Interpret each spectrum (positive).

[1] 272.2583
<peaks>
    57.0705 / 7 "C4H9+"
    62.0607 / 9 "C2H8NO+"
    71.0860 / 6 "C5H11+"
    72.0448 / 4 "C3H6NO+"
    85.1015 / 5 "C6H13+"
    90.0552 / 4 "C3H8NO2+"
    244.2634 / 80 "C15H34NO+ (loss of CO)"
    245.2661 / 8
    254.2477 / 29 "C16H32NO+ (loss of H2O)"
    272.2583 / 100 "precursor"
</peaks>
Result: Likely formula C16H33NO2 ([M+H]+, ion C16H34NO2+). Retention 1322 s.

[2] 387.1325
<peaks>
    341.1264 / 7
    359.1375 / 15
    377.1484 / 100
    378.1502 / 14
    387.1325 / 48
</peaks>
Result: Unknown. Retention 1298 s.

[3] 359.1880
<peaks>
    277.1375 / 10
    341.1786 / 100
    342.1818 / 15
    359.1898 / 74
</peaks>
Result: No confident match or formula. Retention 1299 s.

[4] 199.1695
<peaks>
    55.0548 / 15 "C4H7+"
    69.0704 / 100 "C5H9+"
    71.0495 / 10 "C4H7O+"
    71.0858 / 6 "C5H11+"
    83.0859 / 8 "C6H11+"
    84.9601 / 34
    97.1015 / 7 "C7H13+"
    102.9705 / 10
    106.0653 / 15
    111.1171 / 89 "C8H15+ (loss of C4H8O2)"
</peaks>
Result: The ion is C12H23O2+. Retention 1328 s.
Ranked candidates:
  CC(C)C(=O)OCC(C)(C)C(O)C(C)C as [M+H-H2O]+ (16%)
  (1-hydroxy-2,2,4-trimethylpentan-3-yl) 2-methylpropanoate, CC(C)C(=O)OC(C(C)C)C(C)(C)CO as [M+H-H2O]+ (7%)
  [(Z)-oct-5-enyl] 2-methylpropanoate, CCC=CCCCCOC(=O)C(C)C as [M+H]+ (4%)
  something else (73%)

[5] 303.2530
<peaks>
    57.0705 / 82 "C4H9+"
    69.0704 / 38 "C5H9+"
    71.0860 / 78 "C5H11+"
    81.0703 / 46 "C6H9+"
    85.1016 / 48 "C6H13+"
    95.0858 / 69 "C7H11+"
    109.1015 / 43 "C8H13+"
    111.1170 / 58 "C8H15+"
    211.2056 / 53 "C14H27O+ (loss of C3H8O3)"
    285.2433 / 100 "C17H33O3+ (loss of H2O)"
</peaks>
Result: C17H34O4, seen as [M+H]+: MG 14:0. (monoacylglycerol). Retention 1295 s.

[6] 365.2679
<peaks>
    57.0705 / 17 "C4H9+"
    69.0703 / 5 "C5H9+"
    85.0652 / 20 "C5H9O+"
    135.1167 / 8 "C10H15+"
    153.1272 / 4 "C10H17O+"
    177.1275 / 4 "C12H17O+"
    263.2000 / 18 "C17H27O2+"
    347.2581 / 35 "C22H35O3+ (loss of H2O)"
    348.2607 / 6
    365.2684 / 100 "precursor"
</peaks>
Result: The ion is C22H37O4+. Retention 1284 s.

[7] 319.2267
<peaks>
    79.0546 / 7 "C6H7+"
    93.0701 / 6 "C7H9+"
    95.0858 / 19 "C7H11+"
    105.0701 / 13 "C8H9+"
    107.0859 / 7 "C8H11+"
    123.0805 / 100 "C8H11O+"
    151.0754 / 57 "C9H11O2+"
    153.0910 / 12 "C9H13O2+"
    301.2156 / 9
    319.2276 / 13 "precursor"
</peaks>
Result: The ion is C20H31O3+. Retention 1326 s.

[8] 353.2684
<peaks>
    67.0547 / 32 "C5H7+"
    81.0702 / 51 "C6H9+"
    95.0858 / 53 "C7H11+"
    121.1012 / 35 "C9H13+"
    135.1168 / 34 "C10H15+"
    149.1325 / 29 "C11H17+"
    163.1480 / 46 "C12H19+"
    243.2105 / 80 "C18H27+"
    261.2210 / 100 "C18H29O+ (loss of C3H8O3)"
    353.2686 / 41 "precursor"
</peaks>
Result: The ion is C21H37O4+. Class: Fatty Acyls. Retention 1305 s.

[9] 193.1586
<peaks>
    55.0550 / 30 "C4H7+"
    67.0547 / 40 "C5H7+"
    81.0702 / 77 "C6H9+"
    91.0544 / 26 "C7H7+"
    93.0699 / 23 "C7H9+"
    95.0857 / 27 "C7H11+ (loss of C6H10O)"
    107.9597 / 30
    109.0650 / 100 "C7H9O+ (loss of C6H12)"
    123.0806 / 26 "C8H11O+ (loss of C5H10)"
    193.1586 / 65 "precursor"
</peaks>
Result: The ion is C13H21O+. Retention 1289 s.

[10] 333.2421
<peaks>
    81.0704 / 28 "C6H9+"
    95.0859 / 67 "C7H11+"
    97.1015 / 23 "C7H13+"
    109.1014 / 53 "C8H13+"
    123.1170 / 33 "C9H15+"
    135.1169 / 26 "C10H15+"
    149.1326 / 35 "C11H17+"
    163.1481 / 42 "C12H19+"
    231.1386 / 25 "C15H19O2+"
    315.2317 / 100 "C21H31O2+ (loss of H2O)"
</peaks>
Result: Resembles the [M+H-H2O]+ spectrum of FA 20:3 (m/z 289.2526); the precursor differs by +CO2. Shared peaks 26, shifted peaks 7. Ion formula C21H33O3+. Most simply a carboxyl group added, position undetermined. Treat the relationship as a lead only. Retention 1327 s.

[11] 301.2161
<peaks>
    107.0857 / 40 "C8H11+"
    111.0806 / 44 "C7H11O+"
    123.0804 / 46 "C8H11O+"
    135.0803 / 46 "C9H11O+"
    153.0909 / 100 "C9H13O2+"
    175.1481 / 42 "C13H19+"
    199.1481 / 41 "C15H19+"
    217.1226 / 48 "C14H17O2+ (loss of C6H12)"
    217.1581 / 40 "C15H21O+ (loss of C5H8O)"
    301.2160 / 98 "precursor"
</peaks>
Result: The ion is C20H29O2+. Retention 1296 s.

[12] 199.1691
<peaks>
    55.0547 / 9 "C4H7+"
    57.0702 / 5 "C4H9+"
    69.0703 / 100 "C5H9+"
    71.0495 / 6 "C4H7O+"
    83.0860 / 7 "C6H11+"
    84.9599 / 12
    106.0652 / 4
    111.1170 / 99 "C8H15+ (loss of C4H8O2)"
    112.1203 / 6
    187.0098 / 4
</peaks>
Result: The ion is C12H23O2+. Retention 1289 s.
Ranked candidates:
  CC(C)C(=O)OCC(C)(C)C(O)C(C)C as [M+H-H2O]+ (16%)
  (1-hydroxy-2,2,4-trimethylpentan-3-yl) 2-methylpropanoate, CC(C)C(=O)OC(C(C)C)C(C)(C)CO as [M+H-H2O]+ (7%)
  [(Z)-oct-5-enyl] 2-methylpropanoate, CCC=CCCCCOC(=O)C(C)C as [M+H]+ (4%)
  something else (73%)

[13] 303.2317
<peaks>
    57.0704 / 13 "C4H9+"
    69.0703 / 33 "C5H9+"
    91.0545 / 16 "C7H7+"
    93.0701 / 14 "C7H9+"
    95.0858 / 14 "C7H11+"
    111.1169 / 88 "C8H15+"
    147.1168 / 14 "C11H15+"
    275.1523 / 32
    285.2200 / 15
    303.2322 / 100 "precursor"
</peaks>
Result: The ion is C20H31O2+. Retention 1315 s.

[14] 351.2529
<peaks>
    69.0704 / 17 "C5H9+"
    81.0702 / 23 "C6H9+"
    93.0701 / 21 "C7H9+"
    95.0857 / 19 "C7H11+"
    291.2316 / 16 "C19H31O2+ (loss of C2H4O2)"
    295.0873 / 19
    319.2273 / 20 "C20H31O3+ (loss of CH4O)"
    323.2591 / 19 "C20H35O3+ (loss of CO)"
    333.2418 / 15 "C21H33O3+ (loss of H2O)"
    351.2528 / 100 "precursor"
</peaks>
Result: The ion is C21H35O4+. Retention 1298 s.

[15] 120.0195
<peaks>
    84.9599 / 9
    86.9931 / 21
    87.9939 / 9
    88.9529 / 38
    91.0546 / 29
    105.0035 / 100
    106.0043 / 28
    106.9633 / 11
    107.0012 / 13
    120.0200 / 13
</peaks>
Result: No confident match or formula. Retention 1321 s.

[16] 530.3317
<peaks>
    105.0701 / 31 "C8H9+"
    119.0856 / 27 "C9H11+"
    133.1010 / 29 "C10H13+"
    147.1167 / 37 "C11H15+"
    159.1167 / 27 "C12H15+"
    161.1324 / 67 "C12H17+"
    175.1480 / 55 "C13H19+"
    241.1948 / 76 "C18H25+"
    259.2055 / 100 "C18H27O+"
    351.2527 / 35 "C21H35O4+"
</peaks>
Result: Likely formula C27H44O9 ([M+NH4]+, ion C27H48NO9+). Retention 1284 s.

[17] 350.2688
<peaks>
    81.0703 / 8 "C6H9+"
    95.0859 / 19 "C7H11+"
    109.1014 / 14 "C8H13+"
    123.1169 / 9 "C9H15+"
    149.1324 / 7 "C11H17+"
    163.1478 / 11 "C12H19+"
    231.1377 / 11
    315.2317 / 100 "C21H31O2+ (loss of H2O + NH3)"
    316.2346 / 15
    333.2426 / 33 "C21H33O3+ (loss of NH3)"
</peaks>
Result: The ion is C21H36NO3+. Retention 1328 s.

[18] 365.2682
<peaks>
    69.0703 / 6 "C5H9+"
    95.0859 / 7 "C7H11+"
    107.0858 / 8 "C8H11+"
    277.2155 / 6
    305.2477 / 16 "C20H33O2+ (loss of C2H4O2)"
    315.2327 / 11 "C21H31O2+ (loss of CH6O2)"
    333.2422 / 20 "C21H33O3+ (loss of CH4O)"
    337.2735 / 20 "C21H37O3+ (loss of CO)"
    347.2593 / 27 "C22H35O3+ (loss of H2O)"
    365.2685 / 100 "precursor"
</peaks>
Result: The ion is C22H37O4+. Retention 1321 s.

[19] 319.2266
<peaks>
    79.0547 / 38 "C6H7+"
    84.9602 / 45
    93.0702 / 44 "C7H9+"
    107.0857 / 43 "C8H11+"
    123.0805 / 100 "C8H11O+"
    135.0804 / 41 "C9H11O+"
    151.0753 / 63 "C9H11O2+"
    153.0910 / 97 "C9H13O2+"
    301.2164 / 59 "C20H29O2+ (loss of H2O)"
    319.2274 / 62 "precursor"
</peaks>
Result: The ion is C20H31O3+. Retention 1294 s.

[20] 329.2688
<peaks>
    81.0703 / 70 "C6H9+"
    83.0860 / 40 "C6H11+"
    95.0858 / 63 "C7H11+"
    109.1015 / 46 "C8H13+"
    121.1013 / 81 "C9H13+"
    135.1169 / 76 "C10H15+"
    149.1329 / 40 "C11H17+"
    219.2110 / 99 "C16H27+"
    237.2210 / 100 "C16H29O+ (loss of C3H8O3)"
    311.2596 / 89 "C19H35O3+ (loss of H2O)"
</peaks>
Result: Likely formula C19H36O4 ([M+H]+, ion C19H37O4+). Class: Glycerolipids. Retention 1313 s.

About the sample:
Organism: Pavona decussata
Acquired on: ThermoTM Q-ExactiveTM mass spectrometer
Preparation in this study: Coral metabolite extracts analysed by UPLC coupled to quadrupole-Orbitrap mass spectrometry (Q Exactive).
Sample metadata: material: coral
Dataset: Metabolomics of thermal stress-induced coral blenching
